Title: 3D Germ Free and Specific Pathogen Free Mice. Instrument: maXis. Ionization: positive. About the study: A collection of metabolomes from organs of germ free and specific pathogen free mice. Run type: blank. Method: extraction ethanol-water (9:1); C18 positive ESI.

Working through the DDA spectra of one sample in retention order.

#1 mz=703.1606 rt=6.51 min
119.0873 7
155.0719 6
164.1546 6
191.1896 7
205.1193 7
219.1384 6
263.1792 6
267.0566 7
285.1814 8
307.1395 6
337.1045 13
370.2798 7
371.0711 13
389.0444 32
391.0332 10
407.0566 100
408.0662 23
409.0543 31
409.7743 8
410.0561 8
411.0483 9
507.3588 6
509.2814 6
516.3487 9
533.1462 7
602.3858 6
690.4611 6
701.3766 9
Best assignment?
Precursor ion composition C28H32FN2O18+; no structure assigned.
Peak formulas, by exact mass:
  411.0483 C16H12FN2O10+
  307.1395 C13H23O8+
  205.1193 C8H17N2O4+
  155.0719 C5H12FO4+
  119.0873 C6H12FO+

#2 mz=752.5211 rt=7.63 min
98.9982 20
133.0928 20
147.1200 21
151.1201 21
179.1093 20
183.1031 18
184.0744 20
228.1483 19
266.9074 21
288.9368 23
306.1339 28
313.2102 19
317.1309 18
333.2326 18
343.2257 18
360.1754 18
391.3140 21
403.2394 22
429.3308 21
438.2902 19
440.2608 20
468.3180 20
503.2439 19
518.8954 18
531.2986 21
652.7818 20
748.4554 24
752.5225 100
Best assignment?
Fragments are those of a phosphatidylcholine. Mass fits PC 34:5, C42H74NO8P, as [M+H]+.
Peak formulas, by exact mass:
  752.5225 precursor
  531.2986 C26H46NO8P+•
  438.2902 C25H43O4P+•
  403.2394 C24H36O3P+
  306.1339 C16H20NO5+
  184.0744 C5H15NO4P+

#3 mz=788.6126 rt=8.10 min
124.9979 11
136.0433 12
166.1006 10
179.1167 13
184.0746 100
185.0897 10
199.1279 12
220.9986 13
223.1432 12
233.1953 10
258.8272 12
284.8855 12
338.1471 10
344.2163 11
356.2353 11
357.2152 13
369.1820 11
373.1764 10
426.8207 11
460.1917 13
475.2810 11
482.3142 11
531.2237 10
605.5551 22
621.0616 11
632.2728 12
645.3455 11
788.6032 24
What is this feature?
[M+H]+ of PC 36:1, C44H86NO8P (rule-based lipid annotation). Only the total of carbons and double bonds is known.
Peak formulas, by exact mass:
  605.5551 C42H71NO+•
  475.2810 C24H44O7P+
  373.1764 C18H30O6P+
  369.1820 C19H30O5P+
  220.9986 C10H6O4P+
  184.0746 C12H10NO+

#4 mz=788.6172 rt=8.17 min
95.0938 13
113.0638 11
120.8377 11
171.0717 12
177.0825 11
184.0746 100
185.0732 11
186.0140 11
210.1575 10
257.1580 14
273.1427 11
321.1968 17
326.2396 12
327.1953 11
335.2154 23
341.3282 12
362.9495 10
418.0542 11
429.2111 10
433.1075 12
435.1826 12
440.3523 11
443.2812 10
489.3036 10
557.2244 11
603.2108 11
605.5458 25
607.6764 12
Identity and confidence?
Fragments are those of a phosphatidylcholine. Mass fits PC 36:1, C44H86NO8P, as [M+H]+.
Peak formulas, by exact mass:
  607.6764 C42H87O+ loss of C2NO7P
  443.2812 C23H42NO5P+•
  440.3523 C22H51NO5P+
  327.1953 C21H27O3+
  184.0746 C12H10NO+

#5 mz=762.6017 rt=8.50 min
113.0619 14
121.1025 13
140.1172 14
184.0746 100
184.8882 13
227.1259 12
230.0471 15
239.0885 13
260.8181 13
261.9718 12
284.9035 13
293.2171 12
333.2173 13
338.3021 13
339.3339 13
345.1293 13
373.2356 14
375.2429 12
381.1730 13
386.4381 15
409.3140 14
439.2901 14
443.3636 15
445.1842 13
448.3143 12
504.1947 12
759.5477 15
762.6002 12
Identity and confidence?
phosphatidylcholine; PC 34:0; C42H84NO8P; [M+H]+.
Peak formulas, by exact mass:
  762.6002 precursor
  443.3636 C26H52O3P+
  333.2173 C17H34O4P+
  184.0746 C12H10NO+

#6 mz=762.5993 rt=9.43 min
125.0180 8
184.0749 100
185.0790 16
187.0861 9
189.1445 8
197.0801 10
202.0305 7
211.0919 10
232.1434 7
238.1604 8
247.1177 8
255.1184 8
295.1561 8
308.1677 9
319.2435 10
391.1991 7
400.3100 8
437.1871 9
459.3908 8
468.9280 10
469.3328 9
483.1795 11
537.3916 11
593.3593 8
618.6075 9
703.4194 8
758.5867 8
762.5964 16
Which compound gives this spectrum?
phosphatidylcholine; PC 34:0; C42H84NO8P; [M+H]+.
Peak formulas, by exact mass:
  762.5964 precursor
  537.3916 C28H58O7P+
  319.2435 C24H31+
  238.1604 C17H20N+
  197.0801 C10H13O4+
  184.0749 C12H10NO+

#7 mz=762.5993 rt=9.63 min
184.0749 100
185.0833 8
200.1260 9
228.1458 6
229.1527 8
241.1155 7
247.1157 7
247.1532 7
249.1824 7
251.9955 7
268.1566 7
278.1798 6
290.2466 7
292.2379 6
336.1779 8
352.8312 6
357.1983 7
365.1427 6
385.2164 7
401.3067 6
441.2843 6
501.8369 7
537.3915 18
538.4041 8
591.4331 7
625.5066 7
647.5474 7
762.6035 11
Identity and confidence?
Fragments are those of a phosphatidylcholine. Mass fits PC 34:0, C42H84NO8P, as [M+H]+.
Peak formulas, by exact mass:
  762.6035 precursor
  537.3915 C28H58O7P+
  401.3067 C26H41O3+
  290.2466 C19H32NO+
  247.1532 C12H23O5+
  184.0749 C12H10NO+
